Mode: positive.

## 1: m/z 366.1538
60.0813  5 <C3H10N+>
81.0338  100 <C5H5O+>
81.0701  1
82.0371  2
85.0286  18 <C4H5O2+>
95.0860  2
107.0857  1
109.1017  1
120.0808  1
125.0234  5 <C6H5O3+>
137.1323  2
141.0186  2
144.0810  1
144.1017  2
155.1066  2
172.0759  2
190.0865  6 <C11H12NO2+>
191.0702  18 <C11H11O3+>
207.1137  2
209.0450  2
307.0807  1
366.1552  22 <precursor>
Annotation: The ion is C18H24NO7+. (p = 0.96). Observed at 2.5 min.

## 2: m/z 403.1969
71.0495  8 <C4H7O+>
81.0701  10 <C6H9+>
93.0700  8 <C7H9+>
95.0857  14 <C7H11+>
97.1014  11 <C7H13+>
107.0857  30 <C8H11+>
109.1014  14 <C8H13+>
121.1013  11 <C9H13+>
125.0963  26 <C8H13O+>
133.1013  11 <C10H13+>
135.0805  14 <C9H11O+>
141.0183  15
147.1169  10 <C11H15+>
149.0963  9 <C10H13O+>
149.1326  9 <C11H17+>
151.1119  8 <C10H15O+>
153.0912  9 <C9H13O2+>
163.1483  22 <C12H19+>
173.1327  25 <C13H17+>
191.1432  52 <C13H19O+>
209.1539  49 <C13H21O2+>
227.1645  100 <C13H23O3+>
Annotation: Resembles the [M+H]+ spectrum of icariside B5 (CC1=CC(=O)CC(C)(C)C1(O)CCC(C)OC1OC(CO)C(O)C(O)C1O, m/z 389.2170); the precursor differs by +O -H2. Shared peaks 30, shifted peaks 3. That gives C19H30O9 ([M+H]+). The formula is firmer than the structure. Observed at 2.3 min.

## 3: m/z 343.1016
60.0813  8
73.0288  3
85.0286  40 <C4H5O2+>
93.0700  6 <C7H9+>
107.0493  3
113.0235  6 <C5H5O3+>
117.0698  3
125.0597  5 <C7H9O2+>
131.0341  5 <C5H7O4+>
135.0806  11 <C9H11O+>
141.0183  8 <C6H5O4+>
151.0756  4 <C9H11O2+>
153.0912  4
163.0756  16 <C10H11O2+>
164.0798  3
166.0865  32
166.1227  4
167.0705  100 <C9H11O3+>
167.1172  5
168.0647  3
168.0747  3
181.0861  8 <C10H13O3+>
Annotation: C15H19O9+; most likely C15H18O9 as [M+H]+. No structure assigned. Likely class: Organooxygen compounds. (p = 0.96). Observed at 2.2 min.

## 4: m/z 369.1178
81.0338  36 <C5H5O+>
83.0494  10 <C5H7O+>
85.0286  8 <C4H5O2+>
95.0492  3
111.0442  14 <C6H7O2+>
113.0232  3
123.0441  3
125.0598  5 <C7H9O2+>
130.0650  2
131.0340  3
141.0183  5 <C6H5O4+>
147.0806  3
151.0755  3
175.0753  5 <C11H11O2+>
177.0549  3
191.0704  2
192.0643  7
192.1020  19
193.0509  3
193.0861  100 <C11H13O3+>
194.0914  4
194.1177  14
Annotation: C17H21O9+; most likely C17H20O9 as [M+H]+. No structure assigned. (p = 0.92). Observed at 2.5 min.

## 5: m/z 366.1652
70.0291  2
84.0808  2
86.0602  5 <C4H8NO+>
88.0395  5 <C3H6NO2+>
102.0551  13 <C4H8NO2+>
113.0710  6 <C5H9N2O+>
114.0551  7 <C5H8NO2+>
120.0810  22 <C8H10N+>
128.0707  35 <C6H10NO2+>
141.0660  5 <C6H9N2O2+>
155.1068  2
156.0658  11 <C7H10NO3+>
166.0866  26 <C9H12NO2+>
173.0923  100 <C7H13N2O3+>
174.0962  3
190.0863  36 <C11H12NO2+>
191.0695  14
201.0872  38 <C8H13N2O4+>
220.0061  3
222.0212  4
237.1236  4 <C12H17N2O3+>
366.1612  2
Annotation: C17H24N3O6+; most likely C17H23N3O6 as [M+H]+. No structure assigned. (p = 0.99). Observed at 1.9 min.

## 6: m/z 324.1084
73.0288  1
81.0338  3
85.0286  4 <C4H5O2+>
98.0602  26 <C5H8NO+>
105.0701  2
113.0232  2
126.0551  22 <C6H8NO2+>
141.0181  2
147.0683  4
148.0758  100 <C9H10NO+>
149.0795  5
160.0759  5 <C10H10NO+>
164.0706  2
172.0759  7 <C11H10NO+>
190.0863  5 <C11H12NO2+>
213.0784  5
226.1054  4
244.0963  2
261.1208  1
279.1338  9
288.0871  2
306.0979  2
Annotation: C15H18NO7+; most likely C15H17NO7 as [M+H]+. No structure assigned. (p = 0.99). Observed at 2.5 min.
Ranked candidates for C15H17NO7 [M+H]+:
  Cn1cc(OC2OC(C(=O)O)C(O)C(O)C2O)c2ccccc21, p=0.10
  other, p=0.90

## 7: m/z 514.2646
81.0702  4
93.0701  4
95.0857  5 <C7H11+>
107.0857  10 <C8H11+>
109.1013  4
131.0856  5 <C10H11+>
141.0183  7 <C6H5O4+>
145.1014  6 <C11H13+>
157.1015  4 <C12H13+>
159.1172  4
177.0911  4
183.1171  7 <C14H15+>
191.1069  4 <C12H15O2+>
197.1326  6 <C15H17+>
211.1481  5 <C16H19+>
229.1227  10 <C15H17O2+>
239.1796  43 <C18H23+>
257.1901  10 <C18H25O+>
267.1742  11 <C19H23O+>
285.1848  100 <C19H25O2+>
286.1882  8
303.1951  18 <C19H27O3+>
Annotation: C25H40NO10+; most likely C25H36O10 as [M+NH4]+. No structure assigned. (p = 0.99). Observed at 2.4 min.

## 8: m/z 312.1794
60.0813  10 <C3H10N+>
81.0338  2
85.0286  22 <C4H5O2+>
91.0542  2
95.0857  16 <C7H11+>
103.0392  2
123.0805  9 <C8H11O+>
130.0501  10 <C5H8NO3+>
131.0539  4
136.0760  3
137.0599  2
144.1021  5 <C7H14NO2+>
150.0914  4
151.0756  100 <C9H11O2+>
152.0701  2
152.0808  3
169.0862  23 <C9H13O3+>
198.0375  2
232.0968  5 <C13H14NO3+>
253.1075  5 <C13H17O5+>
266.1220  2
312.1805  66 <precursor>
Annotation: The ion is C16H26NO5+. Likely class: Fatty Acyls. (p = 0.97). Observed at 1.8 min.

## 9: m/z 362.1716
70.0292  2
72.0811  1
120.0810  4 <C8H10N+>
124.0759  3
141.1025  100 <C7H13N2O+>
142.1062  3
166.0866  2
169.0975  62 <C8H13N2O2+>
170.1013  2
185.0814  3
187.0429  2
197.0924  10 <C9H13N2O3+>
316.1658  7 <C17H22N3O3+>
Annotation: C18H24N3O5+; most likely C18H23N3O5 as [M+H]+. No structure assigned. Likely class: Carboxylic acids and derivatives. (p = 0.76). Observed at 2.6 min.
Ranked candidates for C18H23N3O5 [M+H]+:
  CC(C)C1N=C(O)C(CC(=O)NC(Cc2ccccc2)C(=O)O)N=C1O (in silico), p=0.14
  other, p=0.86

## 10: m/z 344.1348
73.0288  2
81.0338  3
85.0287  11 <C4H5O2+>
91.0544  4
95.0858  1
97.0285  2
105.0701  1
113.0235  5 <C5H5O3+>
119.0494  12 <C8H7O+>
131.0341  4 <C5H7O4+>
137.0601  1
141.0184  8 <C6H5O4+>
151.0756  100 <C9H11O2+>
152.0791  4
159.0291  4 <C6H7O5+>
163.0757  2
167.1068  3
169.0862  2
175.0755  3
194.0663  1
227.0707  2
Annotation: C15H22NO8+; most likely C15H18O8 as [M+NH4]+. No structure assigned. Likely class: Organooxygen compounds. (p = 0.97). Observed at 2.6 min.
Ranked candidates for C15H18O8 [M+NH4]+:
  4-vinylguaiacol glucuronide, C=Cc1ccc(OC2OC(C(=O)O)C(O)C(O)C2O)c(OC)c1, p=0.32
  other, p=0.68

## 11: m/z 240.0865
81.0338  47 <C5H5O+>
91.0543  6 <C7H7+>
123.0442  5 <C7H7O2+>
126.0552  7 <C6H8NO2+>
134.0965  22 <C9H12N+>
151.0393  9 <C8H7O3+>
151.0758  6 <C9H11O2+>
163.0753  6 <C10H11O2+>
165.0549  100 <C9H9O3+>
177.0905  5
183.0652  12 <C9H11O4+>
193.0491  7 <C10H9O4+>
193.1002  12
194.0812  7 <C10H12NO3+>
194.1164  6
197.1285  8
221.0454  5
221.0945  16
221.1305  11
222.0767  9 <C11H12NO4+>
222.1132  7
223.0965  7
Annotation: The ion is C11H14NO5+. Likely class: Carboxylic acids and derivatives. (p = 0.99). Observed at 1.9 min.

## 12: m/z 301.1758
70.0656  16 <C4H8N+>
86.0966  20 <C5H12N+>
102.0550  1
116.0708  100 <C5H10NO2+>
117.0743  3
158.1179  37 <C8H16NO2+>
159.1214  2
186.1129  3
Annotation: C14H25N2O5+; most likely C14H24N2O5 as [M+H]+. No structure assigned. Likely class: Carboxylic acids and derivatives. (p = 1.00). Observed at 2.5 min.
Ranked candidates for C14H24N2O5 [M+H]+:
  CCC(C)C(NC(=O)C(C)O)C(=O)N1CCCC1C(=O)O (in silico), p=0.14
  other, p=0.86

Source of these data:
Sample origin: Homo sapiens
Instrument: Q Exactive
Study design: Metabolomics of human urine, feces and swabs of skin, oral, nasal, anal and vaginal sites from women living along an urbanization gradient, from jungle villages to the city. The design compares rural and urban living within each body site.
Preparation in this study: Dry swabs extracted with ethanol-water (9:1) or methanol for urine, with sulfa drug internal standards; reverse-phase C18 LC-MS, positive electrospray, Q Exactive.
Extract: methanol
Material: urine
Method: C18 positive ESI, Q Exactive
Clinical group: healthy
Project: Amerindians UrbanizationGradient
Repository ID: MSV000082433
